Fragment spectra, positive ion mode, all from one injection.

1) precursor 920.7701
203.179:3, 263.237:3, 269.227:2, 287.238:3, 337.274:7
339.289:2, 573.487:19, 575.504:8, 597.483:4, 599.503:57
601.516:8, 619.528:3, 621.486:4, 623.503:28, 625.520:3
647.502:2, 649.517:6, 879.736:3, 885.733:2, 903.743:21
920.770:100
triacylglycerol; TG 56:8; C59H98O6; [M+NH4]+. Sum composition; the individual chains are not resolved. tR 10.0 min.
Peaks: 920.770 C59H102NO6+ (precursor); 903.743 C59H99O6+ loss of NH3; 649.517 C43H69O4+; 625.520 C41H69O4+; 623.503 C41H67O4+; 621.486 C41H65O4+; 619.528 C39H71O5+; 601.516 C39H69O4+; 599.503 C39H67O4+; 575.504 C37H67O4+; 573.487 C37H65O4+; 337.274 C21H37O3+; 287.238 C20H31O+; 269.227 C20H29+; 263.237 C18H31O+; 203.179 C15H23+

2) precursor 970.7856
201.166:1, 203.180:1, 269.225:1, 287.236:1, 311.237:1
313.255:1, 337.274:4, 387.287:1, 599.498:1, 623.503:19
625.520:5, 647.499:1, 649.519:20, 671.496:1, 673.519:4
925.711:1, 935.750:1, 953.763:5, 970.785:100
Lipid: TG 60:11 (C63H100O6, [M+NH4]+). tR 10.0 min.
Peaks: 970.785 C63H104NO6+ (precursor); 953.763 C63H101O6+ loss of NH3; 673.519 C45H69O4+; 649.519 C43H69O4+; 625.520 C41H69O4+; 623.503 C41H67O4+; 337.274 C21H37O3+; 313.255 C22H33O+; 287.236 C20H31O+; 203.180 C15H23+

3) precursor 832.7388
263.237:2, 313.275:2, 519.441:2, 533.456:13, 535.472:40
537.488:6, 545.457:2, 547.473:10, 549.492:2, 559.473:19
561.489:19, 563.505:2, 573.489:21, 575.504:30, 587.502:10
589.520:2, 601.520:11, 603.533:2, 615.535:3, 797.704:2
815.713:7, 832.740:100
Lipid: TG 49:3 (C52H94O6, [M+NH4]+). tR 10.0 min.
Peaks: 832.740 C52H98NO6+ (precursor); 815.713 C52H95O6+ loss of NH3; 615.535 C40H71O4+; 603.533 C39H71O4+; 601.520 C39H69O4+; 589.520 C38H69O4+; 587.502 C38H67O4+; 575.504 C37H67O4+; 573.489 C37H65O4+; 563.505 C36H67O4+; 561.489 C36H65O4+; 559.473 C36H63O4+; 547.473 C35H63O4+; 545.457 C35H61O4+; 537.488 C34H65O4+; 535.472 C34H63O4+; 533.456 C34H61O4+; 519.441 C33H59O4+; 263.237 C18H31O+

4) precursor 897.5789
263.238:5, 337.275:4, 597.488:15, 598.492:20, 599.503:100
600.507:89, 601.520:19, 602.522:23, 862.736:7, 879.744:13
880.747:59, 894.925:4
No confident match or formula. tR 10.1 min.

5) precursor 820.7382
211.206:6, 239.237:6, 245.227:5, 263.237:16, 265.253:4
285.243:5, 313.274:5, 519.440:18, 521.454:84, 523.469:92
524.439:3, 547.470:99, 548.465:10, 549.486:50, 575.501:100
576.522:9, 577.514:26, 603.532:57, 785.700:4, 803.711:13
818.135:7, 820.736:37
triacylglycerol; TG 48:2; C51H94O6; [M+NH4]+. tR 10.1 min.
Peaks: 820.736 C51H98NO6+ (precursor); 803.711 C51H95O6+ loss of NH3; 603.532 C39H71O4+; 576.522 C33H70NO6+; 575.501 C37H67O4+; 549.486 C35H65O4+; 548.465 C34H62NO4+; 547.470 C35H63O4+; 523.469 C33H63O4+; 521.454 C33H61O4+; 519.440 C33H59O4+; 313.274 C19H37O3+; 285.243 C17H33O3+; 263.237 C18H31O+; 245.227 C18H29+; 239.237 C16H31O+; 211.206 C14H27O+

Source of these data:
Organism or sample type: Rattus norvegicus
Method: QTOF positive mode
Material: mammary gland fat pad
Title: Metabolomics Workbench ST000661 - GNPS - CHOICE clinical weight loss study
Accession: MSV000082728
